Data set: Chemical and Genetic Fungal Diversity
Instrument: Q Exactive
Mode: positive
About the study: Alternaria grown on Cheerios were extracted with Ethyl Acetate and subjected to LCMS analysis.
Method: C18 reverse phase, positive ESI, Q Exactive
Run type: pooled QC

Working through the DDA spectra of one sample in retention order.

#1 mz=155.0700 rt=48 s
53.039  8 (C4H5+ (loss of C4H6O3)),
67.054  7 (C5H7+ (loss of C3H4O3)),
72.937  6,
81.033  45 (C5H5O+ (loss of C3H6O2)),
81.070  11 (C6H9+ (loss of C2H2O3)),
95.049  18 (C6H7O+ (loss of C2H4O2)),
109.028  88 (C6H5O2+ (loss of C2H6O)),
109.065  9 (C7H9O+ (loss of CH2O2)),
113.963  14,
127.039  12 (C6H7O3+ (loss of C2H4)),
131.974  6,
137.023  14,
137.059  12 (C8H9O2+ (loss of H2O)),
155.070  100 (C8H11O3+ precursor)
Annotation: The ion is C8H11O3+.

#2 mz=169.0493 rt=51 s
67.054  1 (C5H7+ (loss of C3H2O4)),
79.054  16 (C6H7+ (loss of C2H2O4)),
81.033  5 (C5H5O+ (loss of C3H4O3)),
95.049  5 (C6H7O+ (loss of C2H2O3)),
105.033  2 (C7H5O+ (loss of CH2O2 + H2O)),
107.049  5 (C7H7O+ (loss of CH2O3)),
109.028  9 (C6H5O2+ (loss of C2H4O2)),
110.060  2,
123.044  28 (C7H7O2+ (loss of CH2O2)),
127.039  2 (C6H7O3+ (loss of C2H2O)),
151.039  13 (C8H7O3+ (loss of H2O)),
151.074  2,
152.034  12,
169.049  100 (C8H9O4+ precursor)
Annotation: The ion is C8H9O4+.

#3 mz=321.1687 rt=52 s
81.070  29 (C6H9+),
95.049  34 (C6H7O+),
121.101  37 (C9H13+),
123.044  39 (C7H7O2+ (loss of C11H18O3)),
145.101  28 (C11H13+ (loss of C7H12O5)),
151.072  48,
163.111  80 (C11H15O+ (loss of C7H10O4)),
181.122  42 (C11H17O2+ (loss of C7H8O3)),
183.099  28,
257.153  28 (C17H21O2+ (loss of CH2O2 + H2O)),
267.138  55 (C18H19O2+ (loss of 3 H2O)),
285.149  58 (C18H21O3+ (loss of 2 H2O)),
303.159  55 (C18H23O4+ (loss of H2O)),
321.170  100 (C18H25O5+ precursor)
Annotation: Ion C18H25O5+, likely [M+H]+ of C18H24O5; structure open.

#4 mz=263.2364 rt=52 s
67.054  21 (C5H7+ (loss of C13H24O)),
81.070  42 (C6H9+ (loss of C12H22O)),
95.085  49 (C7H11+ (loss of C11H20O)),
107.085  14 (C8H11+ (loss of C10H20O)),
109.101  35 (C8H13+ (loss of C10H18O)),
121.101  15 (C9H13+ (loss of C9H18O)),
123.117  17 (C9H15+ (loss of C9H16O)),
133.101  16 (C10H13+ (loss of C8H18O)),
135.117  13 (C10H15+ (loss of C8H16O)),
147.117  16 (C11H15+ (loss of C7H16O)),
161.132  15 (C12H17+ (loss of C6H14O)),
223.094  12,
245.226  54 (C18H29+ (loss of H2O)),
263.236  100 (C18H31O+ precursor)
Annotation: The ion is C18H31O+. Class: Fatty Acyls.

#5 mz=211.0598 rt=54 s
57.070  23,
121.065  12 (C8H9O+ (loss of C2H2O4)),
133.028  4 (C8H5O2+ (loss of C2H6O3)),
137.060  5 (C8H9O2+ (loss of C2H2O3)),
151.039  7 (C8H7O3+ (loss of C2H4O2)),
165.054  100 (C9H9O3+ (loss of CH2O2)),
166.058  5,
170.081  5,
193.049  6 (C10H9O4+ (loss of H2O)),
211.059  17 (C10H11O5+ precursor)
Annotation: Ion C10H11O5+, likely [M+H]+ of C10H10O5; structure open.

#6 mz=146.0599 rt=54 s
72.081  1,
86.096  3,
91.054  7 (C7H7+ (loss of C2HNO)),
99.044  1,
100.076  1,
100.112  1,
103.054  5 (C8H7+ (loss of HNCO)),
105.070  1,
117.070  4,
118.065  10 (C8H8N+ (loss of CO)),
119.049  5 (C8H7O+ (loss of HCN)),
119.085  2,
122.019  4,
146.060  100 (C9H8NO+ precursor)
Annotation: The ion is C9H8NO+.

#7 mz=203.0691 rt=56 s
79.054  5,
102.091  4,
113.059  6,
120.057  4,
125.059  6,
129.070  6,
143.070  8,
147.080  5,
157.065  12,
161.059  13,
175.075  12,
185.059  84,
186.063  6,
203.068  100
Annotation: Unknown.

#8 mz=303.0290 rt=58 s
113.059  33 (C6H9O2+ (loss of C6H4Cl2N2O)),
118.065  21 (C8H8N+ (loss of C4H5Cl2NO3)),
130.065  17 (C9H8N+ (loss of C3H5Cl2NO3)),
146.060  21 (C9H8NO+ (loss of C3H5Cl2NO2)),
158.060  24 (C10H8NO+ (loss of C2H5Cl2NO2)),
162.078  12 (C9H10N2O+•),
163.086  23 (C9H11N2O+ (loss of C3H2Cl2O2)),
175.086  16 (C10H11N2O+ (loss of C2H2Cl2O2)),
176.070  17 (C10H10NO2+ (loss of C2H3Cl2NO)),
206.036  16 (C11H9ClNO+ (loss of CH4ClNO2)),
219.032  21 (C11H8ClN2O+ (loss of CH5ClO2)),
255.008  19 (C11H9Cl2N2O+ (loss of CH4O2)),
273.019  100 (C11H11Cl2N2O2+ (loss of CH2O)),
285.019  55 (C12H11Cl2N2O2+ (loss of H2O))
Annotation: Ion C12H13Cl2N2O3+, likely [M+H]+ of C12H12Cl2N2O3; structure open.

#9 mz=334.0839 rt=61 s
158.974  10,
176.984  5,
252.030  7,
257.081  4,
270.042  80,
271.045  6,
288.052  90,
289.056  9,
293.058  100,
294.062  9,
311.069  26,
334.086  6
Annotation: Unknown.

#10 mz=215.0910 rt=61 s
95.049  9 (C6H7O+ (loss of C4H8O4)),
109.028  14 (C6H5O2+ (loss of C4H10O3)),
113.059  6 (C6H9O2+ (loss of C4H6O3)),
125.023  6 (C6H5O3+ (loss of C4H10O2)),
137.023  12 (C7H5O3+ (loss of C3H10O2)),
137.059  14 (C8H9O2+ (loss of C2H6O3)),
151.075  16 (C9H11O2+ (loss of CH2O2 + H2O)),
155.034  41 (C7H7O4+ (loss of C3H8O)),
155.070  100 (C8H11O3+ (loss of C2H4O2)),
172.096  50,
173.100  8,
179.070  18 (C10H11O3+ (loss of 2 H2O)),
197.080  23 (C10H13O4+ (loss of H2O)),
215.091  25 (C10H15O5+ precursor)
Annotation: Ion C10H15O5+, likely [M+H]+ of C10H14O5; structure open.

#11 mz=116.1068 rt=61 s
57.034  2 (C3H5O+ (loss of C3H9N)),
57.070  31 (C4H9+ (loss of C2H5NO)),
69.070  4 (C5H9+ (loss of CH5NO)),
70.065  12 (C4H8N+ (loss of C2H6O)),
87.068  2,
98.096  4 (C6H12N+ (loss of H2O)),
116.107  100 (C6H14NO+ precursor)
Annotation: The ion is C6H14NO+.

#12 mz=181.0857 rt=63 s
79.054  5 (C6H7+ (loss of C4H6O3)),
93.070  9 (C7H9+ (loss of C3H4O3)),
97.065  4 (C6H9O+ (loss of C4H4O2)),
107.085  5 (C8H11+ (loss of C2H2O3)),
111.968  4,
117.070  3 (C9H9+ (loss of CH2O2 + H2O)),
119.049  3 (C8H7O+ (loss of C2H6O2)),
120.044  7,
121.064  9 (C8H9O+ (loss of C2H4O2)),
123.044  4 (C7H7O2+ (loss of C3H6O)),
135.080  11 (C9H11O+ (loss of CH2O2)),
137.059  9 (C8H9O2+ (loss of C2H4O)),
163.075  35 (C10H11O2+ (loss of H2O)),
181.085  100 (C10H13O3+ precursor)
Annotation: The ion is C10H13O3+.

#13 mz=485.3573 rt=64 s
84.081  8 (C5H10N+),
102.091  100 (C5H12NO+),
123.117  6 (C9H15+),
128.107  7 (C7H14NO+),
184.169  41 (C11H22NO+),
202.107  8 (C9H16NO4+),
302.196  12 (C15H28NO5+ (loss of C11H21NO)),
385.268  7 (C20H37N2O5+ (loss of C6H12O)),
485.357  72 (C26H49N2O6+ precursor)
Annotation: Ion C26H49N2O6+, likely [M+H]+ of C26H48N2O6; structure open. Class: Piperidines.
Chance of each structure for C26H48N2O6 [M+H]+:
CC1(C)CC(OC(=O)CCC(=O)OC2CC(C)(C)N(CCO)C(C)(C)C2)CC(C)(C)N1CCO: 0.49
CCON1C(C)(C)CC(OC(=O)CCC(=O)OC2CC(C)(C)N(OCC)C(C)(C)C2)CC1(C)C: 0.05
not listed: 0.46

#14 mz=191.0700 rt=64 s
113.060  1,
121.065  10 (C8H9O+ (loss of C3H2O2)),
131.085  1,
135.080  1 (C9H11O+ (loss of C2O2)),
145.101  1,
151.039  1 (C8H7O3+ (loss of C3H4)),
162.054  1,
163.075  20 (C10H11O2+ (loss of CO)),
164.079  1,
167.976  1,
173.096  1,
174.055  7,
176.046  2,
191.070  100 (C11H11O3+ precursor)
Annotation: The ion is C11H11O3+.

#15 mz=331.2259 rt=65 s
95.049  52 (C6H7O+),
109.101  100 (C8H13+),
123.044  48 (C7H7O2+),
135.117  42 (C10H15+ (loss of C11H16O3)),
141.054  50 (C7H9O3+ (loss of C14H22)),
189.163  41 (C14H21+ (loss of C7H10O3)),
191.179  46 (C14H23+ (loss of C7H8O3)),
207.969  80,
249.979  87,
267.990  87,
291.006  77,
295.204  50 (C21H27O+ (loss of 2 H2O)),
313.215  78 (C21H29O2+ (loss of H2O)),
331.226  75 (C21H31O3+ precursor)
Annotation: The ion is C21H31O3+.

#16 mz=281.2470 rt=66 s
55.054  35 (C4H7+),
57.070  37 (C4H9+),
69.070  100 (C5H9+),
81.070  60 (C6H9+),
83.085  94 (C6H11+ (loss of C12H22O2)),
95.085  66 (C7H11+ (loss of C11H22O2)),
97.101  95 (C7H13+ (loss of C11H20O2)),
109.101  49 (C8H13+ (loss of C10H20O2)),
111.117  46 (C8H15+ (loss of C10H18O2)),
133.101  34 (C10H13+ (loss of C8H20O2)),
147.116  30 (C11H15+ (loss of C7H18O2)),
161.132  30,
245.226  72 (C18H29+ (loss of 2 H2O)),
263.236  57 (C18H31O+ (loss of H2O))
Annotation: The ion is C18H33O2+. Class: Fatty Acyls.

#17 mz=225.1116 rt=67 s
133.065  26 (C9H9O+ (loss of C3H8O3)),
135.044  100 (C8H7O2+ (loss of C4H10O2)),
136.047  6,
145.065  8 (C10H9O+ (loss of C2H8O3)),
147.080  4 (C10H11O+ (loss of C2H6O3)),
161.096  13 (C11H13O+ (loss of CH2O2 + H2O)),
171.080  12 (C12H11O+ (loss of 3 H2O)),
181.086  22 (C10H13O3+ (loss of C2H4O)),
184.096  6,
189.091  9 (C12H13O2+ (loss of 2 H2O)),
207.101  8 (C12H15O3+ (loss of H2O)),
225.109  5
Annotation: The ion is C12H17O4+.

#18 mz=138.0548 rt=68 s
53.039  6 (C4H5+ (loss of C3H3NO2)),
67.054  6 (C5H7+ (loss of C2HNO2)),
83.049  14 (C5H7O+ (loss of C2HNO)),
91.054  7,
93.070  9,
95.049  7 (C6H7O+ (loss of HNCO)),
109.028  31 (C6H5O2+ (loss of CH3N)),
110.060  8 (C6H8NO+ (loss of CO)),
111.044  18 (C6H7O2+ (loss of HCN)),
119.049  7,
120.044  100 (C7H6NO+ (loss of H2O)),
121.028  26 (C7H5O2+ (loss of NH3)),
127.039  13,
138.055  47 (C7H8NO2+ precursor)
Annotation: The ion is C7H8NO2+.

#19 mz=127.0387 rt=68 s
53.039  6 (C4H5+ (loss of C2H2O3)),
67.054  5,
79.054  4,
81.033  57 (C5H5O+ (loss of CH2O2)),
81.070  28,
82.065  5,
83.049  3 (C5H7O+ (loss of CO2)),
85.028  4 (C4H5O2+ (loss of C2H2O)),
85.065  9,
99.044  3 (C5H7O2+ (loss of CO)),
109.028  49 (C6H5O2+ (loss of H2O)),
109.065  5,
110.031  3,
127.039  100 (C6H7O3+ precursor)
Annotation: The ion is C6H7O3+.

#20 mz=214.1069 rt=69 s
57.070  13 (C4H9+ (loss of C6H7NO4)),
85.065  7 (C5H9O+ (loss of C5H7NO3)),
86.096  10 (C5H12N+ (loss of C5H4O4)),
95.049  7 (C6H7O+ (loss of C4H9NO3)),
125.023  5 (C6H5O3+ (loss of C4H11NO)),
130.086  5 (C6H12NO2+ (loss of C4H4O2)),
137.060  5 (C8H9O2+ (loss of C2H7NO2)),
151.073  22,
155.070  9 (C8H11O3+ (loss of C2H5NO)),
172.096  100 (C8H14NO3+ (loss of C2H2O)),
173.100  4,
179.070  8 (C10H11O3+ (loss of H2O + NH3)),
197.080  7 (C10H13O4+ (loss of NH3)),
214.107  23 (C10H16NO4+ precursor)
Annotation: The ion is C10H16NO4+.

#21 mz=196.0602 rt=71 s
81.070  8 (C6H9+ (loss of C3HNO4)),
108.044  6 (C6H6NO+ (loss of C3H4O3)),
109.065  9 (C7H9O+ (loss of C2HNO3)),
110.060  33 (C6H8NO+ (loss of C3H2O3)),
135.044  16 (C8H7O2+ (loss of CH3NO2)),
136.039  100 (C7H6NO2+ (loss of C2H4O2)),
137.059  20 (C8H9O2+ (loss of CHNO2)),
151.075  5,
154.049  15 (C7H8NO3+ (loss of C2H2O)),
160.039  5 (C9H6NO2+ (loss of 2 H2O)),
178.050  94 (C9H8NO3+ (loss of H2O)),
178.085  14,
179.070  5,
196.060  13 (C9H10NO4+ precursor)
Annotation: Ion C9H10NO4+, likely [M+H]+ of C9H9NO4; structure open.

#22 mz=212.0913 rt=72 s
57.070  100 (C4H9+ (loss of C6H5NO4)),
70.065  5 (C4H8N+ (loss of C6H6O4)),
85.065  14 (C5H9O+ (loss of C5H5NO3)),
123.044  4 (C7H7O2+ (loss of C3H7NO2)),
128.034  14 (C5H6NO3+ (loss of C5H8O)),
135.044  6 (C8H7O2+ (loss of C2H7NO2)),
151.073  21,
170.081  24 (C8H12NO3+ (loss of C2H2O)),
212.092  9 (C10H14NO4+ precursor)
Annotation: The ion is C10H14NO4+.

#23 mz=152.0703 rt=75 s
110.060  100 (C6H8NO+ (loss of C2H2O)),
111.063  4,
121.028  9 (C7H5O2+ (loss of CH5N)),
152.070  10 (C8H10NO2+ precursor)
Annotation: The ion is C8H10NO2+.

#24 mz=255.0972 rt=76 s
57.070  9 (C4H9+ (loss of C7H6N2O5)),
69.070  8 (C5H9+ (loss of C6H6N2O5)),
81.070  8 (C6H9+ (loss of C5H6N2O5)),
83.085  8 (C6H11+ (loss of C5H4N2O5)),
110.060  9 (C6H8NO+ (loss of C5H7NO4)),
131.073  34 (C9H9N+•),
165.066  100 (C8H9N2O2+ (loss of C3H6O3)),
173.083  18,
177.066  30 (C9H9N2O2+ (loss of C2H6O3)),
195.076  63 (C9H11N2O3+ (loss of C2H4O2)),
207.076  15 (C10H11N2O3+ (loss of CH4O2)),
219.076  8 (C11H11N2O3+ (loss of 2 H2O)),
219.210  8,
237.087  55 (C11H13N2O4+ (loss of H2O))
Annotation: The ion is C11H15N2O5+. Class: Benzene and substituted derivatives.

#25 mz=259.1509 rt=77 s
151.072  20,
165.088  100 (C6H9N6+ (loss of C3H10O3)),
195.099  63 (C7H11N6O+ (loss of C2H8O2)),
227.125  19 (C8H15N6O2+ (loss of CH4O))
Annotation: Ion C9H19N6O3+, likely [M+H]+ of C9H18N6O3; structure open. Class: Triazines.
Chance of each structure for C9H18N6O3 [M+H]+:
COCNc1nc(NCOC)nc(NCOC)n1: 0.45
COCNc1nc(N)nc(N(COC)COC)n1: 0.24
not listed: 0.31

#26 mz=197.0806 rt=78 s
109.065  18 (C7H9O+ (loss of C3H4O3)),
110.060  27,
125.023  52 (C6H5O3+ (loss of C4H8O)),
125.059  34 (C7H9O2+ (loss of C3H4O2)),
136.039  60,
137.059  45 (C8H9O2+ (loss of C2H4O2)),
139.039  36 (C7H7O3+ (loss of C3H6O)),
139.075  26 (C8H11O2+ (loss of C2H2O2)),
142.050  45,
153.091  100 (C9H13O2+ (loss of CO2)),
178.049  54,
180.101  29,
181.085  50,
197.080  58 (C10H13O4+ precursor)
Annotation: The ion is C10H13O4+.

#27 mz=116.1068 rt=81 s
57.034  3 (C3H5O+ (loss of C3H9N)),
57.070  28 (C4H9+ (loss of C2H5NO)),
60.045  3 (C2H6NO+ (loss of C4H8)),
69.070  16 (C5H9+ (loss of CH5NO)),
70.065  58 (C4H8N+ (loss of C2H6O)),
71.049  4 (C4H7O+ (loss of C2H7N)),
73.065  4 (C4H9O+ (loss of C2H5N)),
88.076  4 (C4H10NO+ (loss of C2H4)),
98.060  3,
98.096  6 (C6H12N+ (loss of H2O)),
99.044  3,
116.107  100 (C6H14NO+ precursor)
Annotation: The ion is C6H14NO+.

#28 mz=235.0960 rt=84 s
81.070  7 (C6H9+ (loss of C7H6O4)),
110.060  8,
135.044  10 (C8H7O2+ (loss of C5H8O2)),
161.096  20 (C11H13O+ (loss of C2H2O3)),
174.067  10,
175.075  34 (C11H11O2+ (loss of C2H4O2)),
185.059  14 (C12H9O2+ (loss of CH6O2)),
189.090  39 (C12H13O2+ (loss of CH2O2)),
191.070  33 (C11H11O3+ (loss of C2H4O)),
193.049  7 (C10H9O4+ (loss of C3H6)),
207.065  17 (C11H11O4+ (loss of C2H4)),
217.049  8,
217.085  100 (C13H13O3+ (loss of H2O)),
235.095  94 (C13H15O4+ precursor)
Annotation: Ion C13H15O4+, likely [M+H]+ of C13H14O4; structure open.

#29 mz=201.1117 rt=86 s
79.054  26 (C6H7+ (loss of C4H10O4)),
81.070  8 (C6H9+ (loss of C4H8O4)),
93.070  26 (C7H9+ (loss of C3H8O4)),
95.085  8 (C7H11+ (loss of C3H6O4)),
109.101  21 (C8H13+ (loss of C2H4O4)),
119.085  22 (C9H11+ (loss of CH6O4)),
121.101  17 (C9H13+ (loss of CH4O4)),
123.044  8 (C7H7O2+ (loss of C3H10O2)),
123.080  10 (C8H11O+ (loss of C2H6O3)),
137.096  26 (C9H13O+ (loss of CH2O2 + H2O)),
147.080  25 (C10H11O+ (loss of 3 H2O)),
165.091  100 (C10H13O2+ (loss of 2 H2O)),
183.101  70 (C10H15O3+ (loss of H2O)),
201.112  39 (C10H17O4+ precursor)
Annotation: Ion C10H17O4+, likely [M+H]+ of C10H16O4; structure open.

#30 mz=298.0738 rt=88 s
71.085  6 (C5H11+),
81.070  7 (C6H9+),
95.085  6 (C7H11+),
130.065  10 (C9H8N+ (loss of C4H8O5S)),
164.052  6 (C9H10NS+ (loss of C4H6O5)),
173.083  8,
206.063  43 (C11H12NOS+ (loss of C2H4O4)),
210.058  6 (C10H12NO2S+ (loss of C3H4O3)),
234.058  6 (C12H12NO2S+ (loss of CH2O2 + H2O)),
252.068  100 (C12H14NO3S+ (loss of CH2O2)),
253.071  9,
257.024  6,
279.231  6,
298.074  35 (C13H16NO5S+ precursor)
Annotation: Ion C13H16NO5S+, likely [M+H]+ of C13H15NO5S; structure open.

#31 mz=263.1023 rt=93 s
67.054  13 (C5H7+ (loss of C8H8N2O4)),
81.070  23 (C6H9+ (loss of C7H6N2O4)),
91.054  41 (C7H7+ (loss of C6H8N2O4)),
95.085  24 (C7H11+ (loss of C6H4N2O4)),
109.101  19,
123.116  10,
130.065  18 (C9H8N+ (loss of C4H7NO4)),
133.101  9 (C10H13+ (loss of C3H2N2O4)),
175.086  49 (C10H11N2O+ (loss of C3H4O3)),
203.081  67 (C11H11N2O2+ (loss of C2H4O2)),
223.094  92,
245.092  100 (C13H13N2O3+ (loss of H2O)),
245.226  30,
263.100  9 (C13H15N2O4+ precursor)
Annotation: Ion C13H15N2O4+, likely [M+H]+ of C13H14N2O4; structure open. Class: Carboxylic acids and derivatives.
Chance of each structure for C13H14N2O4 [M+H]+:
O=C(O)CC1NC(=O)C(Cc2ccccc2)NC1=O: 0.46
not listed: 0.54

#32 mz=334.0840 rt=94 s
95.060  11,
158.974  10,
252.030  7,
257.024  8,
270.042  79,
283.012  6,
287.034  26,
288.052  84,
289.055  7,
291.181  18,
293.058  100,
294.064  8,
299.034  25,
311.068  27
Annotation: Not annotated.

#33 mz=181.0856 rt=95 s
67.054  12 (C5H7+ (loss of C5H6O3)),
69.033  12 (C4H5O+ (loss of C6H8O2)),
79.054  20 (C6H7+ (loss of C4H6O3)),
83.049  13 (C5H7O+ (loss of C5H6O2)),
93.070  27 (C7H9+ (loss of C3H4O3)),
95.049  35 (C6H7O+ (loss of C4H6O2)),
97.028  27 (C5H5O2+ (loss of C5H8O)),
107.049  20 (C7H7O+ (loss of C3H6O2)),
107.085  25 (C8H11+ (loss of C2H2O3)),
117.070  18 (C9H9+ (loss of CH2O2 + H2O)),
121.065  100 (C8H9O+ (loss of C2H4O2)),
135.080  82 (C9H11O+ (loss of CH2O2)),
163.075  37 (C10H11O2+ (loss of H2O)),
181.085  53 (C10H13O3+ precursor)
Annotation: The ion is C10H13O3+.
